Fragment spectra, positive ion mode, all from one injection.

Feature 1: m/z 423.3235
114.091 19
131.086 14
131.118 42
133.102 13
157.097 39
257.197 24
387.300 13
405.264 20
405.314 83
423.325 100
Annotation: C24H43N2O4+ fits the precursor and fragments; [M+H]+ of C24H42N2O4. Structure not assigned. It comes off at 5.6 min.
Peak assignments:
423.325: C24H43N2O4+ (precursor)
405.314: C24H41N2O3+
387.300: C24H39N2O2+
157.097: C7H13N2O2+
133.102: C10H13+
131.118: C6H15N2O+
131.086: C10H11+
114.091: C6H12NO+

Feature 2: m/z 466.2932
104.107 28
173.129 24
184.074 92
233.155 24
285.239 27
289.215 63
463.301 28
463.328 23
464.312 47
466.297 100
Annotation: Level 3: LPC 14:1 | C22H44NO7P | [M+H]+. It comes off at 6.4 min.
Peak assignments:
466.297: C22H45NO7P+ (precursor)
289.215: C19H29O2+
233.155: C15H21O2+
104.107: C5H14NO+

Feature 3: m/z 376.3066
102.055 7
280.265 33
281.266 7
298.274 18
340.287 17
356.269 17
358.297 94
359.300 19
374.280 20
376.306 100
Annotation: Tentative composition C20H42NO5+. (p = 0.88). It comes off at 5.4 min.
Ranked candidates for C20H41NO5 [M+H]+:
N-acetyl-3,5,11,18-tetrahydroxyoctadecyl-2-amine, CC(=O)NC(C)C(O)CC(O)CCCCCC(O)CCCCCCCO, p=14%
none of these, p=86%
Peak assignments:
376.306: C20H42NO5+ (precursor)
358.297: C20H40NO4+
340.287: C20H38NO3+
298.274: C18H36NO2+
280.265: C18H34NO+
102.055: C4H8NO2+

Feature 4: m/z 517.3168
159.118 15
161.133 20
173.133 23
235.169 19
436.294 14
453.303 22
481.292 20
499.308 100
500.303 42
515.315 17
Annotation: Ion C30H45O7+, likely [M+H]+ of C30H44O7; structure open. (p = 0.92). It comes off at 5.4 min.
Peak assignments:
499.308: C30H43O6+
481.292: C30H41O5+
453.303: C29H41O4+
235.169: C15H23O2+
173.133: C13H17+
161.133: C12H17+
159.118: C12H15+

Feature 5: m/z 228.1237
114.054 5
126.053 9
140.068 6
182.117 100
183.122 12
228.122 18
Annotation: Ion C11H18NO4+, likely [M+H]+ of C11H17NO4; structure open. Class: Carboxylic acids and derivatives. (p = 0.98). It comes off at 3.4 min.
Ranked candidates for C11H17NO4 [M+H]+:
2-(2,6-dioxopiperidin-1-yl)-4-methylpentanoic acid, CC(C)CC(C(=O)O)N1C(=O)CCCC1=O, p=14%
2-(2,6-dioxopiperidin-1-yl)-3-methylpentanoic acid, CCC(C)C(C(=O)O)N1C(=O)CCCC1=O, p=14%
2-(2,6-dioxopiperidin-1-yl)hexanoic acid, CCCCC(C(=O)O)N1C(=O)CCCC1=O, p=8%
none of these, p=64%
Peak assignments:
228.122: C11H18NO4+ (precursor)
182.117: C10H16NO2+
126.053: C6H8NO2+
114.054: C5H8NO2+

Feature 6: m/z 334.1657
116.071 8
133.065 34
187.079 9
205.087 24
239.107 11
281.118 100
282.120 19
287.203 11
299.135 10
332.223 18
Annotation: Composition C18H24NO5+; not identified further. (p = 0.98). It comes off at 3.3 min.
Peak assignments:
281.118: C18H17O3+
239.107: C16H15O2+
205.087: C12H13O3+
133.065: C9H9O+
116.071: C5H10NO2+

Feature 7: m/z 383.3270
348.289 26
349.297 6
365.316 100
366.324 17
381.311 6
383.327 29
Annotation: Ion C22H43N2O3+, likely [M+H]+ of C22H42N2O3; structure open. (p = 0.95). It comes off at 5.3 min.
Peak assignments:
383.327: C22H43N2O3+ (precursor)
365.316: C22H41N2O2+
348.289: C22H38NO2+

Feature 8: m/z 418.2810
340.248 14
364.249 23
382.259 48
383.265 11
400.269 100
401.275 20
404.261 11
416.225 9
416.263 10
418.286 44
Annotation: Tentative composition C21H40NO7+. (p = 0.59). It comes off at 4.6 min.
Ranked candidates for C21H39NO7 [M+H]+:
Sphingofungin E, CCCCCCC(=O)CCCCCCC=CC(O)C(O)C(O)C(N)(CO)C(=O)O, p=42%
none of these, p=58%
Peak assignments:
404.261: C20H38NO7+
400.269: C21H38NO6+
382.259: C21H36NO5+
364.249: C21H34NO4+
340.248: C19H34NO4+

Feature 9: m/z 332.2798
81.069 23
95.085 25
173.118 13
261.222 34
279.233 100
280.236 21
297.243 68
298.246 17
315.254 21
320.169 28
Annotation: Ion C18H38NO4+, likely [M+NH4]+ of C18H34O4; structure open. (p = 0.94). It comes off at 6.2 min.
Peak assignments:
315.254: C18H35O4+
297.243: C18H33O3+
279.233: C18H31O2+
261.222: C18H29O+
173.118: C9H17O3+
95.085: C7H11+
81.069: C6H9+

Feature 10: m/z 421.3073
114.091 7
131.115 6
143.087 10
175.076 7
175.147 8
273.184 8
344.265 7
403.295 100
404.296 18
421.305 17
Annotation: Ion C24H41N2O4+, likely [M+H]+ of C24H40N2O4; structure open. (p = 0.76). It comes off at 6.3 min.
Ranked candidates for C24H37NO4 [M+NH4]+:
Edifolone, CC12CCC3C(CC=C4CC5(CCC43CCN)OCCO5)C1CCC21OCCO1, p=10%
none of these, p=90%
Peak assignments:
421.305: C24H41N2O4+ (precursor)
403.295: C24H39N2O3+
273.184: C18H25O2+
175.147: C13H19+
175.076: C11H11O2+
114.091: C6H12NO+

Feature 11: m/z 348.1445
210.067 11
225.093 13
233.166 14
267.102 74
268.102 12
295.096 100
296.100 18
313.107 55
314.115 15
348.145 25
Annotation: Composition C18H22NO6+; not identified further. (p = 0.97). It comes off at 3.5 min.
Peak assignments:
348.145: C18H22NO6+ (precursor)
313.107: C18H17O5+
295.096: C18H15O4+
267.102: C17H15O3+

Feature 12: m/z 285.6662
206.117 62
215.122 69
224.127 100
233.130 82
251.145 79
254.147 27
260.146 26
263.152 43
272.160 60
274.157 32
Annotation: Not annotated. It comes off at 5.1 min.

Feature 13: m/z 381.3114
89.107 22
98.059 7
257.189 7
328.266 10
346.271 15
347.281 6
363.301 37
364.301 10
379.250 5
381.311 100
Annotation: Composition C22H41N2O3+; not identified further. (p = 0.92). It comes off at 4.6 min.
Peak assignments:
381.311: C22H41N2O3+ (precursor)
363.301: C22H39N2O2+
346.271: C22H36NO2+
328.266: C22H34NO+
98.059: C5H8NO+
89.107: C4H13N2+

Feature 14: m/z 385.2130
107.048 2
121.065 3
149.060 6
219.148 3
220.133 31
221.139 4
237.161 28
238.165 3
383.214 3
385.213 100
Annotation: Composition C22H29N2O4+; not identified further. (p = 0.99). It comes off at 3.4 min.
Peak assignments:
385.213: C22H29N2O4+ (precursor)
237.161: C13H21N2O2+
220.133: C13H18NO2+
219.148: C13H19N2O+
149.060: C9H9O2+
121.065: C8H9O+
107.048: C7H7O+

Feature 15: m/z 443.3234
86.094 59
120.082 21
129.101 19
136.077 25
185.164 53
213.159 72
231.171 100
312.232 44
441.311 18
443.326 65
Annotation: Ion C22H43N4O5+, likely [M+H]+ of C22H42N4O5; structure open. (p = 0.92). It comes off at 3.2 min.
Peak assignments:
443.326: C22H43N4O5+ (precursor)
312.232: C21H30NO+
231.171: C11H23N2O3+
213.159: C11H21N2O2+
185.164: C10H21N2O+
136.077: C8H10NO+
129.101: C6H13N2O+

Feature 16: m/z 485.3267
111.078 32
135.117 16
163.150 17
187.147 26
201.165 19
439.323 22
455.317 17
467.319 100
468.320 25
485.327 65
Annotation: Composition C30H45O5+; not identified further. (p = 0.93). It comes off at 5.2 min.
Peak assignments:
485.327: C30H45O5+ (precursor)
467.319: C30H43O4+
455.317: C29H43O4+
439.323: C29H43O3+
201.165: C15H21+
187.147: C14H19+
135.117: C10H15+

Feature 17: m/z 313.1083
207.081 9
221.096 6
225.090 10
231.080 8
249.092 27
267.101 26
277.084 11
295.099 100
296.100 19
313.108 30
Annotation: Composition C18H17O5+; not identified further. (p = 1.00) May be an in-source fragment of scan 11. It comes off at 3.5 min.
Peak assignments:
313.108: C18H17O5+ (precursor)
295.099: C18H15O4+
277.084: C18H13O3+
267.101: C17H15O3+
249.092: C17H13O2+
231.080: C17H11O+
225.090: C15H13O2+
221.096: C16H13O+
207.081: C15H11O+

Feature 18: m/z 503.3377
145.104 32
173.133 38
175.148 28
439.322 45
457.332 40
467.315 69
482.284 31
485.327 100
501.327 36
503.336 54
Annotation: Composition C30H47O6+; not identified further. (p = 0.98). It comes off at 5.7 min.
Peak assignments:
503.336: C30H47O6+ (precursor)
485.327: C30H45O5+
467.315: C30H43O4+
457.332: C29H45O4+
439.322: C29H43O3+
175.148: C13H19+
173.133: C13H17+

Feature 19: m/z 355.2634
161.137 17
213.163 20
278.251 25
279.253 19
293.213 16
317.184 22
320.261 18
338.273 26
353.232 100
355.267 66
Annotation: Not annotated. It comes off at 5.5 min.

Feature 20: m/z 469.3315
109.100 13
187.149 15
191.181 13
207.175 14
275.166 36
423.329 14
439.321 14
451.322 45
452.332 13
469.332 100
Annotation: Composition C30H45O4+; not identified further. (p = 1.00). It comes off at 6.3 min.
Peak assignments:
469.332: C30H45O4+ (precursor)
451.322: C30H43O3+
439.321: C29H43O3+
275.166: C17H23O3+
207.175: C14H23O+
191.181: C14H23+
187.149: C14H19+
109.100: C8H13+

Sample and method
Organism: Mus musculus
MS platform: maXis
Preparation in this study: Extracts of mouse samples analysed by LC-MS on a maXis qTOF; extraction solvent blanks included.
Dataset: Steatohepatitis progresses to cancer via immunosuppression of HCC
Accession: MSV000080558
